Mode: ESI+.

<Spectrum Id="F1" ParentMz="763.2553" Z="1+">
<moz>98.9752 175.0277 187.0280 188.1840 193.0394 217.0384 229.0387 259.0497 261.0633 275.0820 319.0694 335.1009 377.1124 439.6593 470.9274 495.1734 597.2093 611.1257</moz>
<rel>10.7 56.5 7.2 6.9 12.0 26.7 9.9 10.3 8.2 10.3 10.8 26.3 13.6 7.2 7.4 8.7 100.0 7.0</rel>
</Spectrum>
No confident match or formula. RT 1.0 min.

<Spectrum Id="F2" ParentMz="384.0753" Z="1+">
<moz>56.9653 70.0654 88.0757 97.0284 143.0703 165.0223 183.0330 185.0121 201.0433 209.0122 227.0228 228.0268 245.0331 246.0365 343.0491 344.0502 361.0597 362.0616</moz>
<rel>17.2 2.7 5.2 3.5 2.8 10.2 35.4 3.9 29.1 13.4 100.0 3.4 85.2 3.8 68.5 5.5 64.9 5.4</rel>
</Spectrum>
Unassigned. RT 1.4 min.

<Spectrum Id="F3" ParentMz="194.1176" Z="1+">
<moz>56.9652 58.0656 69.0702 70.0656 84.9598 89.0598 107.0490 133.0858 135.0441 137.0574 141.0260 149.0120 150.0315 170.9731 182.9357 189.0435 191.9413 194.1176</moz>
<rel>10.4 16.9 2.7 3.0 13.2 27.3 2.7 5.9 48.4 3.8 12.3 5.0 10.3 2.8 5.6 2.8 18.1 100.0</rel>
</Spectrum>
The ion is C11H16NO2+. RT 1.2 min.
Peaks:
- 58.0656 C3H8N+
- 69.0702 C5H9+
- 70.0656 C4H8N+
- 107.0490 C7H7O+
- 135.0441 C8H7O2+
- 194.1176 C11H16NO2+ precursor
Possible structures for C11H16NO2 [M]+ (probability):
- (4-carboxyphenyl)methyl-trimethylazanium, C[N+](C)(C)Cc1ccc(C(=O)O)cc1 26%
- none of these 74%

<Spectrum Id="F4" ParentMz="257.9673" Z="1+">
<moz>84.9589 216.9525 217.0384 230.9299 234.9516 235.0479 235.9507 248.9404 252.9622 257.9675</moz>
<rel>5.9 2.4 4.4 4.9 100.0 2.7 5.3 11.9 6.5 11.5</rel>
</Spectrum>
No confident match or formula. RT 1.7 min.

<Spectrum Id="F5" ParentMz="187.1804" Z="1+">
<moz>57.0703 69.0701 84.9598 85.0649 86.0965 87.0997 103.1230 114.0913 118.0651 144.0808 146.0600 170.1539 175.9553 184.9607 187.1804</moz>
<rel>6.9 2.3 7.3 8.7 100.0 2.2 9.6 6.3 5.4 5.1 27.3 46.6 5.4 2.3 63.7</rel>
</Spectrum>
C10H23N2O+; most likely C10H22N2O as [M+H]+. No structure assigned. RT 1.1 min.
Peaks:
- 57.0703 C4H9+
- 85.0649 C5H9O+
- 86.0965 C5H12N+
- 103.1230 C5H15N2+
- 114.0913 C6H12NO+
- 170.1539 C10H20NO+
- 187.1804 C10H23N2O+ precursor
Possible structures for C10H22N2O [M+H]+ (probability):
- C5:0 Cadaverine, CCCCC(=O)NCCCCCN (in silico) 8%
- N-(5-aminopentyl)-3-methylbutanamide, CC(C)CC(=O)NCCCCCN (in silico) 4%
- none of these 88%

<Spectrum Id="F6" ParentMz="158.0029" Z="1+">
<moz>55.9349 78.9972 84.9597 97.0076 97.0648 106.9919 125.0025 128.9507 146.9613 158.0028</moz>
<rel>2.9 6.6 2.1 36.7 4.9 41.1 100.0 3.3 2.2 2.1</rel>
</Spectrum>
Unknown. RT 1.1 min.

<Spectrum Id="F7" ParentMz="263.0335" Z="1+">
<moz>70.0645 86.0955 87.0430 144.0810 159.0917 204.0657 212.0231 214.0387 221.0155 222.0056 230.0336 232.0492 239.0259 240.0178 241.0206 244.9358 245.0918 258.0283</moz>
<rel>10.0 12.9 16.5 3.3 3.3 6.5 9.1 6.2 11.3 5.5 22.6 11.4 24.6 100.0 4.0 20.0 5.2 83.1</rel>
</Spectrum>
Not annotated. RT 1.2 min.

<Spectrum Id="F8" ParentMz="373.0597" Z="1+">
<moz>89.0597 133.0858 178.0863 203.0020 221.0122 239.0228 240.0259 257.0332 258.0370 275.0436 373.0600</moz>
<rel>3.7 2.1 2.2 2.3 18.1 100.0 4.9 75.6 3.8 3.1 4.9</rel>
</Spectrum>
Not annotated. RT 1.5 min.

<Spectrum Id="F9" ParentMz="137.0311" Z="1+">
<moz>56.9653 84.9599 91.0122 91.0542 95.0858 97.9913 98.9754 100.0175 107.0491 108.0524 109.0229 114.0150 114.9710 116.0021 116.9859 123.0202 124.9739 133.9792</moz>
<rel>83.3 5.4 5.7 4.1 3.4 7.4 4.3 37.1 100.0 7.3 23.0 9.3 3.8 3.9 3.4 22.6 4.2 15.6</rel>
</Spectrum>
Unknown. RT 1.4 min.

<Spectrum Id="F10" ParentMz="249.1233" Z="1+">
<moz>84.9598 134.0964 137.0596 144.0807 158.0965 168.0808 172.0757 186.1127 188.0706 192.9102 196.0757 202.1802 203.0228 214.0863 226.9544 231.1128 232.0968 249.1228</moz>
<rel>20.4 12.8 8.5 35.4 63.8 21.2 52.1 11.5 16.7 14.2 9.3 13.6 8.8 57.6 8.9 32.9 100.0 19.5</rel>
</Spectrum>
C13H17N2O3+; most likely C13H16N2O3 as [M+H]+. No structure assigned. RT 1.1 min.
Peaks:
- 134.0964 C9H12N+
- 137.0596 C8H9O2+
- 144.0807 C10H10N+
- 158.0965 C11H12N+
- 168.0808 C12H10N+
- 172.0757 C11H10NO+
- 188.0706 C11H10NO2+
- 196.0757 C13H10NO+
- 214.0863 C13H12NO2+
- 231.1128 C13H15N2O2+
- 232.0968 C13H14NO3+
- 249.1228 C13H17N2O3+ precursor
Possible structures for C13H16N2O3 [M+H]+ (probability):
- 2-amino-3-[2-(2-hydroxyethyl)-1H-indol-3-yl]propanoic acid, NC(Cc1c(CCO)[nH]c2ccccc12)C(=O)O 19%
- NC(CC12OCCC1Nc1ccccc12)C(=O)O 3%
- NC(CC12CCOC1Nc1ccccc12)C(=O)O 3%
- none of these 75%

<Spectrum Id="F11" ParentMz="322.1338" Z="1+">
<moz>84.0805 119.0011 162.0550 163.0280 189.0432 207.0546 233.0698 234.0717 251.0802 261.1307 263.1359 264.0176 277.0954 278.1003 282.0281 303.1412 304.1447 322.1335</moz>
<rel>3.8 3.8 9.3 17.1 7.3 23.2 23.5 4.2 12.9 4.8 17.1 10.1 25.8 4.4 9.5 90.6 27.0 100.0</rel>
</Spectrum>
Not annotated. RT 1.6 min.

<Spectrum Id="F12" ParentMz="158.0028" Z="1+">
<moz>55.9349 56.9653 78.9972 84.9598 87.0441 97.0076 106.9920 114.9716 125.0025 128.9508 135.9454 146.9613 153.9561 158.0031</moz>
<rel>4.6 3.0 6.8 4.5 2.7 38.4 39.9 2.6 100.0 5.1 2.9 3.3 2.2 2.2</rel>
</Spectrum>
Unknown. RT 1.7 min.

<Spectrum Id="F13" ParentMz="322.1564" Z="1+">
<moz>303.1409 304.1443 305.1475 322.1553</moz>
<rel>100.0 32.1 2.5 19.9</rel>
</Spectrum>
Unassigned. RT 1.4 min.

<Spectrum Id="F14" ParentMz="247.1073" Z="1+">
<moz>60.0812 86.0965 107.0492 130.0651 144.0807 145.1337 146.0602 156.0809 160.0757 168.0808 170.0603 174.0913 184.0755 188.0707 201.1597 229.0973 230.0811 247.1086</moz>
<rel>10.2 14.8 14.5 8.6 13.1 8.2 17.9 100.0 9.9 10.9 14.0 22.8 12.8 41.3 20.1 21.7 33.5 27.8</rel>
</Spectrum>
C13H15N2O3+; most likely C13H14N2O3 as [M+H]+. No structure assigned. RT 1.4 min.
Peaks:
- 60.0812 C3H10N+
- 107.0492 C7H7O+
- 130.0651 C9H8N+
- 144.0807 C10H10N+
- 146.0602 C9H8NO+
- 156.0809 C11H10N+
- 160.0757 C10H10NO+
- 168.0808 C12H10N+
- 170.0603 C11H8NO+
- 174.0913 C11H12NO+
- 184.0755 C12H10NO+
- 188.0707 C11H10NO2+
- 229.0973 C13H13N2O2+
- 230.0811 C13H12NO3+
- 247.1086 C13H15N2O3+ precursor
Possible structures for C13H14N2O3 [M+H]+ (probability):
- O=C(O)C1Cc2c([nH]c3ccccc23)C(CO)N1 43%
- 2-amino-5-(1H-indol-3-yl)-4-oxopentanoic acid, NC(CC(=O)Cc1c[nH]c2ccccc12)C(=O)O 4%
- none of these 53%

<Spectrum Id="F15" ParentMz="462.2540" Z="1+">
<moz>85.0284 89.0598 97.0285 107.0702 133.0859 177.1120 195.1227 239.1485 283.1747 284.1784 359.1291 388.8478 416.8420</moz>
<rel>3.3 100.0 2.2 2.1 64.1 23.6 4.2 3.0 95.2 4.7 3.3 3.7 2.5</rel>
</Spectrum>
C18H40NO12+; most likely C18H36O12 as [M+NH4]+. No structure assigned. Class: Organooxygen compounds. RT 1.3 min.
Peaks:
- 89.0598 C4H9O2+
- 177.1120 C8H17O4+
- 195.1227 C8H19O5+
- 283.1747 C12H27O7+
Possible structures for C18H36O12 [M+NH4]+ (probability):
- OCCOCCOCCOCCOCCOCCOC1OC(CO)C(O)C(O)C1O (in silico) 20%
- none of these 80%

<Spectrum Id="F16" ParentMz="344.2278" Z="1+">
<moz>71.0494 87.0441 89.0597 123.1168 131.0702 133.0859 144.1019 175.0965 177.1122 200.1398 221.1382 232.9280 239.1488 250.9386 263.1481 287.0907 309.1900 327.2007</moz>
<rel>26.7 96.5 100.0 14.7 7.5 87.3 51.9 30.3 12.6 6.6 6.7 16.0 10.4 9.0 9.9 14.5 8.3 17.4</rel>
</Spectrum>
The ion is C14H34NO8+. RT 1.8 min.
Peaks:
- 71.0494 C4H7O+
- 87.0441 C4H7O2+
- 89.0597 C4H9O2+
- 123.1168 C9H15+
- 131.0702 C6H11O3+
- 175.0965 C8H15O4+
- 177.1122 C8H17O4+
- 239.1488 C10H23O6+
- 263.1481 C12H23O6+
- 309.1900 C14H29O7+
- 327.2007 C14H31O8+

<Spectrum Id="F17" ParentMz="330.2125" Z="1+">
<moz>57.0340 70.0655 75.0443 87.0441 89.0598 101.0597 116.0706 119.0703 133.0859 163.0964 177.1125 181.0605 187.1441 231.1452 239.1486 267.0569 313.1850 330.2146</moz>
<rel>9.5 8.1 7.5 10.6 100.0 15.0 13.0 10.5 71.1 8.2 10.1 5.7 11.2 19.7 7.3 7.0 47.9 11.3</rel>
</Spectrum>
C13H32NO8+; most likely C13H28O8 as [M+NH4]+. No structure assigned. RT 1.2 min.
Peaks:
- 57.0340 C3H5O+
- 75.0443 C3H7O2+
- 87.0441 C4H7O2+
- 89.0598 C4H9O2+
- 101.0597 C5H9O2+
- 119.0703 C5H11O3+
- 163.0964 C7H15O4+
- 177.1125 C8H17O4+
- 239.1486 C10H23O6+
- 313.1850 C13H29O8+
- 330.2146 C13H32NO8+ precursor
Possible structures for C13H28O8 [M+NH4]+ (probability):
- OCCOCCOCCOCC(O)COCCOCCO (in silico) 7%
- OCCOCCOCCOCCOCC(O)COCCO (in silico) 4%
- pentaerythritol ethoxylate (3/4 EO/OH), OCCOCC(COCCO)(COCCO)COCCO 3%
- none of these 86%

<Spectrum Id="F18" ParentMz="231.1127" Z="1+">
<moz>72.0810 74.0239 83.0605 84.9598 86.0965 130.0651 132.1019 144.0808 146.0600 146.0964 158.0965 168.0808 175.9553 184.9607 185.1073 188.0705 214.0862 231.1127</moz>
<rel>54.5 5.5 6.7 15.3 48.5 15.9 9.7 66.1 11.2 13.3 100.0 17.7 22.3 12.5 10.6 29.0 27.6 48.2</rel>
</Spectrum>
Formula C13H14N2O2, ion [M+H]+. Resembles Tetrahydroharman-3-carboxylic acid (CC1NC(C(=O)O)Cc2c1[nH]c1ccccc21) but not peak for peak; possibly an isomer. Class: Alkaloids and derivatives > Harmala alkaloids. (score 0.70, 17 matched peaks). RT 1.8 min.
Peaks:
- 74.0239 C2H4NO2+
- 130.0651 C9H8N+
- 144.0808 C10H10N+
- 146.0600 C9H8NO+
- 158.0965 C11H12N+
- 168.0808 C12H10N+
- 185.1073 C12H13N2+
- 188.0705 C11H10NO2+
- 214.0862 C13H12NO2+
- 231.1127 C13H15N2O2+ precursor

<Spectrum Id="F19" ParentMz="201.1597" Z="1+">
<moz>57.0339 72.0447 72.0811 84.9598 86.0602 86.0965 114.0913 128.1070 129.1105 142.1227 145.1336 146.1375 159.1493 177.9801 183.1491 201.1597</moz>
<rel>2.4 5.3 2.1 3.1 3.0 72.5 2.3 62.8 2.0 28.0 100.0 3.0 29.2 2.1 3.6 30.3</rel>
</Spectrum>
[M+H]+ of C10H20N2O2; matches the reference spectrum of CCC(=O)NCCCCCNC(C)=O. RT 1.3 min.
Peaks:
- 57.0339 C3H5O+
- 72.0447 C3H6NO+
- 72.0811 C4H10N+
- 86.0602 C4H8NO+
- 86.0965 C5H12N+
- 114.0913 C6H12NO+
- 128.1070 C7H14NO+
- 142.1227 C8H16NO+ (*CCCCCNC(=O)CC)
- 145.1336 C7H17N2O+ (*NCCCCCNC(C)=O)
- 159.1493 C8H19N2O+
- 183.1491 C10H19N2O+
- 201.1597 C10H21N2O2+ precursor

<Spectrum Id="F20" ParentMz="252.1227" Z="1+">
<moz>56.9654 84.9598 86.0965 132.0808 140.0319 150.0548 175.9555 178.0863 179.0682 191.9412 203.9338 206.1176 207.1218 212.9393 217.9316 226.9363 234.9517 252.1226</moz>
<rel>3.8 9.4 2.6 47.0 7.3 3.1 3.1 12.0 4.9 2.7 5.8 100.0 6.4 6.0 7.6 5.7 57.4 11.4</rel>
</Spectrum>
C13H18NO4+; most likely C13H17NO4 as [M+H]+. No structure assigned. RT 1.9 min.
Peaks:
- 132.0808 C9H10N+
- 178.0863 C10H12NO2+
- 206.1176 C12H16NO2+
- 252.1226 C13H18NO4+ precursor

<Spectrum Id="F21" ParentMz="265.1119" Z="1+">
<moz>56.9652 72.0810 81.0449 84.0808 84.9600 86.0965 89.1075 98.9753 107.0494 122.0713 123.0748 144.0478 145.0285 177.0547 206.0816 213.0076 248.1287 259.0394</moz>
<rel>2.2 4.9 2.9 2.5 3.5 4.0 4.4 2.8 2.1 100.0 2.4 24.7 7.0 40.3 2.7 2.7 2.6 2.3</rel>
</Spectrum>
The ion is C12H17N4OS+. Class: Diazines. RT 1.3 min.
Peaks:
- 72.0810 C4H10N+
- 86.0965 C5H12N+
- 89.1075 C4H13N2+
- 122.0713 C6H8N3+
- 144.0478 C6H10NOS+

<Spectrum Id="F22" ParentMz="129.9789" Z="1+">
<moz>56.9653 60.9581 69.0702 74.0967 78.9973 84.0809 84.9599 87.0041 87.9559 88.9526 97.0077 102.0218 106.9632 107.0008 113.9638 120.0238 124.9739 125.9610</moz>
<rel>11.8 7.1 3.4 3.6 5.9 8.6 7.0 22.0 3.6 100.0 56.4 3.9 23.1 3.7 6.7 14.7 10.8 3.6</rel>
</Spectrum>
No confident match or formula. RT 1.6 min.

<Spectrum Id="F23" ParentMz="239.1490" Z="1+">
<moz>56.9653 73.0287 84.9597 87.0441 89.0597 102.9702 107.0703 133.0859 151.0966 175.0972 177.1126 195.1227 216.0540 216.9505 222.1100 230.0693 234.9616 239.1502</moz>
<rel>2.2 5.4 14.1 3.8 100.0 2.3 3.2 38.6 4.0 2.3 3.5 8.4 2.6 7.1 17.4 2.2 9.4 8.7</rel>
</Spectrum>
The ion is C10H23O6+. Class: Organooxygen compounds. RT 1.1 min.
Peaks:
- 73.0287 C3H5O2+
- 89.0597 C4H9O2+
- 195.1227 C8H19O5+
- 239.1502 C10H23O6+ precursor

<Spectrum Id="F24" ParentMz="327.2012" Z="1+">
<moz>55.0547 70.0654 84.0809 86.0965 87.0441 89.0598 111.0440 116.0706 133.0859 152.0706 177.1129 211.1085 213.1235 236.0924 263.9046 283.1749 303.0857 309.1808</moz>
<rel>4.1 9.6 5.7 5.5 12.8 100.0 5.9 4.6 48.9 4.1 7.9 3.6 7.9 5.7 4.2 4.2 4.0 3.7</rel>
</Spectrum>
[M+H]+ of C14H30O8: heptaethylene glycol, OCCOCCOCCOCCOCCOCCOCCO, or an isomer much like it. Class: Organooxygen compounds. RT 1.1 min.
Peaks:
- 55.0547 C4H7+
- 87.0441 C4H7O2+
- 89.0598 C4H9O2+
- 111.0440 C6H7O2+
- 177.1129 C8H17O4+
- 283.1749 C12H27O7+
Possible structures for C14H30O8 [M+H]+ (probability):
- heptaethylene glycol, OCCOCCOCCOCCOCCOCCOCCO 47%
- none of these 53%

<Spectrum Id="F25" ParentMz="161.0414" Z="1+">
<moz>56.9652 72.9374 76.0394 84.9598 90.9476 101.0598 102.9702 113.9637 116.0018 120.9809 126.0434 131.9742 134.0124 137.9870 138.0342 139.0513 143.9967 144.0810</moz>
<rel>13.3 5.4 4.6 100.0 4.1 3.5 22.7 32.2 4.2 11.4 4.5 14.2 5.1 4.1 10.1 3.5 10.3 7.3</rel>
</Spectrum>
No annotation. RT 1.1 min.

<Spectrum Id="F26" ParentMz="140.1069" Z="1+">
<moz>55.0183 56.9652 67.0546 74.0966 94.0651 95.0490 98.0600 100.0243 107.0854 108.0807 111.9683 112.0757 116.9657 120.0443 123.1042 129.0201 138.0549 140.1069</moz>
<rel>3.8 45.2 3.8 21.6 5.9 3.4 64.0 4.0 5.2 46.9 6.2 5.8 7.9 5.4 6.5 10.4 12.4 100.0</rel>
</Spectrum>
C8H14NO+; most likely C8H13NO as [M+H]+. No structure assigned. RT 1.2 min.
Peaks:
- 55.0183 C3H3O+
- 67.0546 C5H7+
- 74.0966 C4H12N+
- 94.0651 C6H8N+
- 95.0490 C6H7O+
- 98.0600 C5H8NO+
- 108.0807 C7H10N+
- 112.0757 C6H10NO+
- 140.1069 C8H14NO+ precursor

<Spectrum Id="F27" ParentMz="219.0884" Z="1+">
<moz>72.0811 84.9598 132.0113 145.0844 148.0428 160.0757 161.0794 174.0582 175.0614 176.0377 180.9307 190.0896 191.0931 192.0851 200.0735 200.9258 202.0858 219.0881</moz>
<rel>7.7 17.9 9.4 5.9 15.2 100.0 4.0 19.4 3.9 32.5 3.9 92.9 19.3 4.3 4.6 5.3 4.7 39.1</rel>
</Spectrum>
No annotation. RT 1.8 min.

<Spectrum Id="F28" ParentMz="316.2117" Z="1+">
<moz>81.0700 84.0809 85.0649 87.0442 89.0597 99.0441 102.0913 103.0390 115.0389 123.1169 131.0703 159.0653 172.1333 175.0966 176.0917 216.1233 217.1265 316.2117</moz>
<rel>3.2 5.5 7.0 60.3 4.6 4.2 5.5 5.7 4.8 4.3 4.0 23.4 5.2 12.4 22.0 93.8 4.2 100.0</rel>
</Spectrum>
C16H30NO5+; most likely C16H29NO5 as [M+H]+. No structure assigned. RT 1.5 min.
Peaks:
- 84.0809 C5H10N+
- 85.0649 C5H9O+
- 87.0442 C4H7O2+
- 89.0597 C4H9O2+
- 99.0441 C5H7O2+
- 102.0913 C5H12NO+
- 103.0390 C4H7O3+
- 115.0389 C5H7O3+
- 123.1169 C9H15+
- 131.0703 C6H11O3+
- 159.0653 C7H11O4+
- 172.1333 C9H18NO2+
- 175.0966 C8H15O4+
- 176.0917 C7H14NO4+
- 216.1233 C10H18NO4+
- 316.2117 C16H30NO5+ precursor
Possible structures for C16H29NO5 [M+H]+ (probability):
- COC(=O)CCC(=O)OCCN1C(C)(C)CC(O)CC1(C)C 49%
- C=C(CC(=O)OC)OOCCN1C(C)(C)CC(O)CC1(C)C 6%
- COC(=O)CCC(=O)OCCN1C(C)(C)CCC(O)C1(C)C 3%
- none of these 42%

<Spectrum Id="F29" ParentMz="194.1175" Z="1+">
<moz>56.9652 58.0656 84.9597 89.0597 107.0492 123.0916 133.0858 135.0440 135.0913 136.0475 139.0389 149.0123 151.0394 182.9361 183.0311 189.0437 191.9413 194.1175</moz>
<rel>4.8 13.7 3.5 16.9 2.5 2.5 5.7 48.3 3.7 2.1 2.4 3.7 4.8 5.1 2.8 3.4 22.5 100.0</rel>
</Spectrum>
The ion is C11H16NO2+. RT 1.8 min.
Peaks:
- 58.0656 C3H8N+
- 107.0492 C7H7O+
- 135.0440 C8H7O2+
- 194.1175 C11H16NO2+ precursor
Possible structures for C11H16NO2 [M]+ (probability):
- (4-carboxyphenyl)methyl-trimethylazanium, C[N+](C)(C)Cc1ccc(C(=O)O)cc1 27%
- none of these 73%

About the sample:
Source: Homo sapiens
Acquired on: Q Exactive
Study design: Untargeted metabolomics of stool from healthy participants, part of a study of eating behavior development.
Extract: ethanol-water (9:1)
Method: C18 RP-UHPLC, Q Exactive, positive mode
Clinical group: healthy
Material: stool
Title: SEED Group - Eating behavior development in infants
Tags: Metabolomics
